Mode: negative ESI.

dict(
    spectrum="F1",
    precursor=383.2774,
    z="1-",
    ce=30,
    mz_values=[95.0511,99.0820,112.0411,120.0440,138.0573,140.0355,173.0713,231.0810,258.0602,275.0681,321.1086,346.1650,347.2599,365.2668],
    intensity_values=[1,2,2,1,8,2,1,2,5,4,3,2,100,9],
    assignment=["","","","","","","","","","","","","C22H35O3- (loss of 2 H2O)","C22H37O4- (loss of H2O)"]
)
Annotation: C22H39O5-; most likely C22H40O5 as [M-H]-. No structure assigned. Class: Fatty Acyls. Estimated probability 0.90. Eluted at 1.3 min.
Chance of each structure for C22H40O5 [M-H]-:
CCCCC(C)(O)CC=CC1C(O)CC(=O)C1CCCCCCC(O)CO 0.07
CCCCC(C)CC(O)CCC1C(O)CC(=O)C1CCCCCCC(=O)O (in silico) 0.04
other 0.89

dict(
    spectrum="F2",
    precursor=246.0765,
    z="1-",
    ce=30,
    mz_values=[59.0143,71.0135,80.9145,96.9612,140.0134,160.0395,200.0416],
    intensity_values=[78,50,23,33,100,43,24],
    assignment=["C2H3O2- (loss of C11H9NO2)","C3H3O2- (loss of C10H9NO2)","","","","C9H6NO2- (loss of C4H6O2)",""]
)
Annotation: Tentative composition C13H12NO4-. Another ion of the same compound would help confirm this. Estimated probability 0.87. Eluted at 1.1 min.

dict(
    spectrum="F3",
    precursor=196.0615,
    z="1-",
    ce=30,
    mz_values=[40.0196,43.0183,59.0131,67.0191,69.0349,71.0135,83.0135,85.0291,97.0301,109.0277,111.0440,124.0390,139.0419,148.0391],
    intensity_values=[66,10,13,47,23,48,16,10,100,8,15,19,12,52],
    assignment=["C2H2N- (loss of C7H8O4)","C2H3O- (loss of C7H7NO3)","C2H3O2- (loss of C7H7NO2)","C4H3O- (loss of C5H7NO3)","C4H5O- (loss of C5H5NO3)","C3H3O2- (loss of C6H7NO2)","C4H3O2- (loss of C5H7NO2)","C4H5O2- (loss of C5H5NO2)","C5H5O2- (loss of C4H5NO2)","","C6H7O2- (loss of C3H3NO2)","C6H6NO2- (loss of C3H4O2)","","C8H6NO2- (loss of CH4O2)"]
)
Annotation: Ion formula C9H10NO4-; adduct and structure open. Estimated probability 0.94. Eluted at 1.3 min.

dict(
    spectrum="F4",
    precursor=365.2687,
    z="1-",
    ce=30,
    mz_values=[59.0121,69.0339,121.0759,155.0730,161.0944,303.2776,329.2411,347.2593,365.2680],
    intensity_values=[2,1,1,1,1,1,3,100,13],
    assignment=["","","","","","","","C22H35O3- (loss of H2O)","C22H37O4- precursor"]
)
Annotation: C22H37O4-; most likely C22H38O4 as [M-H]-. No structure assigned. Class: Fatty Acyls. Estimated probability 0.99. Eluted at 1.5 min.

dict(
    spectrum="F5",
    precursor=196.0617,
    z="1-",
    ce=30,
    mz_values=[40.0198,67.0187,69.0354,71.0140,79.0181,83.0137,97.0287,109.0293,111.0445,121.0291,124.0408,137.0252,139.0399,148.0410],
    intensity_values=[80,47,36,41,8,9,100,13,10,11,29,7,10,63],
    assignment=["C2H2N- (loss of C7H8O4)","C4H3O- (loss of C5H7NO3)","C4H5O- (loss of C5H5NO3)","C3H3O2- (loss of C6H7NO2)","C5H3O- (loss of C4H7NO3)","C4H3O2- (loss of C5H7NO2)","C5H5O2- (loss of C4H5NO2)","C6H5O2- (loss of C3H5NO2)","C6H7O2- (loss of C3H3NO2)","C7H5O2- (loss of C2H5NO2)","C6H6NO2- (loss of C3H4O2)","C7H5O3- (loss of C2H5NO)","C7H7O3- (loss of C2H3NO)","C8H6NO2- (loss of CH4O2)"]
)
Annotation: Ion formula C9H10NO4-; adduct and structure open. Estimated probability 0.94. Eluted at 1.2 min.

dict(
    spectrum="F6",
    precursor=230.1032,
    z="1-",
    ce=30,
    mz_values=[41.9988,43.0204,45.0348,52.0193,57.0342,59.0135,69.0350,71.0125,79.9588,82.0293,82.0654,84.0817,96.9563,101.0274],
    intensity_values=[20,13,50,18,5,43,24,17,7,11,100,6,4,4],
    assignment=["CNO- (loss of C9H16O4)","C2H3O- (loss of C8H13NO4)","C2H5O- (loss of C8H11NO4)","C3H2N- (loss of C7H14O5)","C3H5O- (loss of C7H11NO4)","C2H3O2- (loss of C8H13NO3)","C4H5O- (loss of C6H11NO4)","C3H3O2- (loss of C7H13NO3)","","C4H4NO- (loss of C6H12O4)","C5H8N- (loss of C5H8O5)","C5H10N- (loss of C5H6O5)","",""]
)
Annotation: C10H16NO5-; most likely C10H17NO5 as [M-H]-. No structure assigned. Class: Carboxylic acids and derivatives. Estimated probability 0.94. Eluted at 1.2 min.
Chance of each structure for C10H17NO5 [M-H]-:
CCOC(=O)C(=O)NC(CC(C)C)C(=O)O (in silico) 0.19
other 0.81

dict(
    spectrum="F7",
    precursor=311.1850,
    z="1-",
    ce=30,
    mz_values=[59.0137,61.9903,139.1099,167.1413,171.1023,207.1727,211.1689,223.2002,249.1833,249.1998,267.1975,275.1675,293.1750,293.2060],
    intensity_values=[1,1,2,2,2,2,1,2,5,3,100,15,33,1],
    assignment=["","","","","","","","","C16H25O2- (loss of CH2O3)","","C16H27O3- (loss of CO2)","C17H23O3- (loss of 2 H2O)","C17H25O4- (loss of H2O)",""]
)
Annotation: C17H27O5-; most likely C17H28O5 as [M-H]-. No structure assigned. Estimated probability 0.98. Eluted at 1.2 min.
Chance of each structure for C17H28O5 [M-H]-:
11-(2-hydroxy-3,4-dimethyl-5-oxofuran-2-yl)undecanoic acid, CC1=C(C)C(O)(CCCCCCCCCCC(=O)O)OC1=O 0.35
other 0.65

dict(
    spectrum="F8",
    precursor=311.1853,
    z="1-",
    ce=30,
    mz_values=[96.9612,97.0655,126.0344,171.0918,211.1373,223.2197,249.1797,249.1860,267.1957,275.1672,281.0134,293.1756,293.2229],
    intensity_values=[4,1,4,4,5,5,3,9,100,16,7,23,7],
    assignment=["","","","","","","","C16H25O2- (loss of CH2O3)","C16H27O3- (loss of CO2)","C17H23O3- (loss of 2 H2O)","","C17H25O4- (loss of H2O)",""]
)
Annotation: C17H27O5-; most likely C17H28O5 as [M-H]-. No structure assigned. Estimated probability 0.96. Eluted at 1.1 min.
Chance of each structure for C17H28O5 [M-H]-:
11-(2-hydroxy-3,4-dimethyl-5-oxofuran-2-yl)undecanoic acid, CC1=C(C)C(O)(CCCCCCCCCCC(=O)O)OC1=O 0.35
other 0.65

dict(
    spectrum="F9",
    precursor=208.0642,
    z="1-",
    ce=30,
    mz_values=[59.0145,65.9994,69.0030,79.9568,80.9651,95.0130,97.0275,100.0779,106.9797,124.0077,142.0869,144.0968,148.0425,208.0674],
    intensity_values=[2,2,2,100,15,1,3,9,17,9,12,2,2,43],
    assignment=["","","","","HO3S- (loss of C7H13NO)","","","C5H10NO- (loss of C2H4O3S)","C2H3O3S- (loss of C5H11NO)","C2H6NO3S- (loss of C5H8O)","C7H12NO2- (loss of H2O2S)","","",""]
)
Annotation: C7H14NO4S-; most likely C7H15NO4S as [M-H]-. No structure assigned. Estimated probability 0.97. Eluted at 1.2 min.

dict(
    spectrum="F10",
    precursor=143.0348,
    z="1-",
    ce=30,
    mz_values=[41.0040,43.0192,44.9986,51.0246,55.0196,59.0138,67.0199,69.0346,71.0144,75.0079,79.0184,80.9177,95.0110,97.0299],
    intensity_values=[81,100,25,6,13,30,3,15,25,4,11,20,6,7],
    assignment=["C2HO- (loss of C4H6O3)","C2H3O- (loss of C4H4O3)","CHO2- (loss of C5H6O2)","C4H3- (loss of C2H4O4)","C3H3O- (loss of C3H4O3)","C2H3O2- (loss of C4H4O2)","","C4H5O- (loss of C2H2O3)","C3H3O2- (loss of C3H4O2)","","C5H3O- (loss of CH2O2 + H2O)","","","C5H5O2- (loss of CH2O2)"]
)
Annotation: Ion formula C6H7O4-; adduct and structure open. Estimated probability 1.00. Eluted at 1.1 min.

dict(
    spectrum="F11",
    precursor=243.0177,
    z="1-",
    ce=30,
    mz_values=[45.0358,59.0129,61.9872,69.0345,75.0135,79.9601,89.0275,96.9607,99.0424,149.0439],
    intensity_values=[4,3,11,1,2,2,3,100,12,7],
    assignment=["","","","","","","","HO4S- (loss of C6H10O4)","","C5H9O5- (loss of CH2O3S)"]
)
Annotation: Ion formula C6H11O8S-; adduct and structure open. Estimated probability 1.00. Eluted at 1.5 min.

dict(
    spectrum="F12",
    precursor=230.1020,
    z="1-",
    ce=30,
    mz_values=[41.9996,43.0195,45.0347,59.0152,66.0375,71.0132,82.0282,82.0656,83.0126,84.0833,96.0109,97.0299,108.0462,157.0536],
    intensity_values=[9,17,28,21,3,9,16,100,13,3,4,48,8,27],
    assignment=["CNO- (loss of C9H16O4)","C2H3O- (loss of C8H13NO4)","C2H5O- (loss of C8H11NO4)","C2H3O2- (loss of C8H13NO3)","","C3H3O2- (loss of C7H13NO3)","C4H4NO- (loss of C6H12O4)","C5H8N- (loss of C5H8O5)","C4H3O2- (loss of C6H13NO3)","","","C5H5O2- (loss of C5H11NO3)","C6H6NO- (loss of C4H10O4)",""]
)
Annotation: C10H16NO5-; most likely C10H17NO5 as [M-H]-. No structure assigned. Class: Carboxylic acids and derivatives. Estimated probability 0.95. Eluted at 1.2 min.
Chance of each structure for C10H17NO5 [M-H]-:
CCOC(=O)C(=O)NC(CC(C)C)C(=O)O (in silico) 0.19
other 0.81

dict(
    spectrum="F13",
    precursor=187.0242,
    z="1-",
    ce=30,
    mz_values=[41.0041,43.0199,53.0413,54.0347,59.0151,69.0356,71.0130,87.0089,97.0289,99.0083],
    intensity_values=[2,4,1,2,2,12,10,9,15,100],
    assignment=["","","","","","C4H5O- (loss of C3H2O5)","C3H3O2- (loss of C4H4O4)","C3H3O3- (loss of C4H4O3)","C5H5O2- (loss of C2H2O4)","C4H3O3- (loss of C3H4O3)"]
)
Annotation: Ion formula C7H7O6-; adduct and structure open. Estimated probability 1.00. Eluted at 1.3 min.

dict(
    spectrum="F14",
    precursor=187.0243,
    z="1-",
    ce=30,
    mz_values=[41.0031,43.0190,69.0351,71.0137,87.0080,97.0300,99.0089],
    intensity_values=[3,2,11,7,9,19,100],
    assignment=["","","C4H5O- (loss of C3H2O5)","C3H3O2- (loss of C4H4O4)","C3H3O3- (loss of C4H4O3)","C5H5O2- (loss of C2H2O4)","C4H3O3- (loss of C3H4O3)"]
)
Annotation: C7H7O6-; most likely C7H8O6 as [M-H]-. No structure assigned. Estimated probability 0.98. Eluted at 1.3 min.
Chance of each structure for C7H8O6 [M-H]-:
2,4-dioxoheptanedioic acid, O=C(O)CCC(=O)CC(=O)C(=O)O (in silico) 0.12
2,4-dihydroxy-6-methylidene-5-oxooxane-2-carboxylic acid, C=C1OC(O)(C(=O)O)CC(O)C1=O 0.04
other 0.84

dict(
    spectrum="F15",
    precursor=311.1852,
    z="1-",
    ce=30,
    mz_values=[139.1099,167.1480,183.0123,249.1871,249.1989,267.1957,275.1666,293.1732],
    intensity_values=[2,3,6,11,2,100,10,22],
    assignment=["","","","C16H25O2- (loss of CH2O3)","","C16H27O3- (loss of CO2)","C17H23O3- (loss of 2 H2O)","C17H25O4- (loss of H2O)"]
)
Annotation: C17H27O5-; most likely C17H28O5 as [M-H]-. No structure assigned. Estimated probability 0.98. Eluted at 1.1 min.
Chance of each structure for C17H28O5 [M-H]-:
11-(2-hydroxy-3,4-dimethyl-5-oxofuran-2-yl)undecanoic acid, CC1=C(C)C(O)(CCCCCCCCCCC(=O)O)OC1=O 0.35
other 0.65

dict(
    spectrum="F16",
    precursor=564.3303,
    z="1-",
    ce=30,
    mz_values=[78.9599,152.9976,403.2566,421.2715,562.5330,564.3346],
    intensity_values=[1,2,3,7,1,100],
    assignment=["O3P-","","","C21H42O6P- (loss of C6H9NO3)","","C27H51NO9P- precursor"]
)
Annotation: C27H51NO9P-; most likely C27H52NO9P as [M-H]-. No structure assigned. Estimated probability 0.97. Eluted at 1.1 min.

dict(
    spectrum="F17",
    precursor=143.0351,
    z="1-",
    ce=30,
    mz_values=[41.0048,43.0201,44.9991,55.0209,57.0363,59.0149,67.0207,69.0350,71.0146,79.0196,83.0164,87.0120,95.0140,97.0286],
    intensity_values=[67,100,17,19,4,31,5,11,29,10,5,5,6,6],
    assignment=["C2HO- (loss of C4H6O3)","C2H3O- (loss of C4H4O3)","CHO2- (loss of C5H6O2)","","","C2H3O2- (loss of C4H4O2)","","C4H5O- (loss of C2H2O3)","C3H3O2- (loss of C3H4O2)","C5H3O- (loss of CH2O2 + H2O)","","","C5H3O2- (loss of CH4O2)","C5H5O2- (loss of CH2O2)"]
)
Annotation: Ion formula C6H7O4-; adduct and structure open. Estimated probability 1.00. Eluted at 1.2 min.

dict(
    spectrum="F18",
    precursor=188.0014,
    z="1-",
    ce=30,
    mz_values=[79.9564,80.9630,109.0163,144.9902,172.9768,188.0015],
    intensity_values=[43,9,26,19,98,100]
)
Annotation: C6H6NO4S-; most likely C6H7NO4S as [M-H]-. No structure assigned. Estimated probability 0.98. Eluted at 1.1 min.
Chance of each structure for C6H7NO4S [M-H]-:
5-methoxypyridine-3-sulfonic acid, COc1cncc(S(=O)(=O)O)c1 0.22
6-methoxypyridine-3-sulfonic acid, COc1ccc(S(=O)(=O)O)cn1 0.17
other 0.61

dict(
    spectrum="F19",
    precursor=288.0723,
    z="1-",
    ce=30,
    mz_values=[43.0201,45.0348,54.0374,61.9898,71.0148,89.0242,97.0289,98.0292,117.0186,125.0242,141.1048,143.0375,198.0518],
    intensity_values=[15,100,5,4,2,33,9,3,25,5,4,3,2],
    assignment=["C2H3O-","C2H5O-","","","","C3H5O3- (loss of C8H9NO5)","C5H5O2- (loss of C6H9NO6)","","C4H5O4- (loss of C7H9NO4)","C6H5O3- (loss of C5H9NO5)","","",""]
)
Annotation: Tentative composition C11H14NO8-. Estimated probability 0.61. Eluted at 1.1 min.

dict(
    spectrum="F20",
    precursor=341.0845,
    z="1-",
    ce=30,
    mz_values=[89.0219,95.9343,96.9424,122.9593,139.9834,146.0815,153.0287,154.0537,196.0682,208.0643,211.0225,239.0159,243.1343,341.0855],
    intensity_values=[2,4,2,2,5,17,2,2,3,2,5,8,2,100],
    assignment=["","","HO2S2-","C2H3O2S2-","C2H6NO2S2-","C6H12NO3- (loss of C5H9NO3S2)","","C4H12NO3S- (loss of C7H9NO3S)","","C7H14NO4S- (loss of C4H7NO2S)","C5H11N2O3S2- (loss of C6H10O3)","C6H11N2O4S2- (loss of C5H10O2)","C11H19N2O4- (loss of H2O2S2)","C11H21N2O6S2- precursor"]
)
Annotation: C11H21N2O6S2-; most likely C11H22N2O6S2 as [M-H]-. No structure assigned. Class: Carboxylic acids and derivatives. Estimated probability 0.90. Eluted at 1.3 min.
Chance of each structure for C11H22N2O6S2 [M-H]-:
CC(C)(CO)C(O)C(=O)NCCC(=O)NCCS(=O)(=O)S (in silico) 0.12
other 0.88

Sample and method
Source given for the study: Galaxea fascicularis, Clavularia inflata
Instrument: ABI Sciex 6600 TripleTOF
Preparation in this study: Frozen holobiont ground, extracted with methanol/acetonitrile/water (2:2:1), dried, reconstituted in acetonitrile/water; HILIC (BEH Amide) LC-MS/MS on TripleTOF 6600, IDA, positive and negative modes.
Method: HILIC, negative mode
Time: 72 h
Treatment: control (27 °C)
Material: whole coral holobiont
This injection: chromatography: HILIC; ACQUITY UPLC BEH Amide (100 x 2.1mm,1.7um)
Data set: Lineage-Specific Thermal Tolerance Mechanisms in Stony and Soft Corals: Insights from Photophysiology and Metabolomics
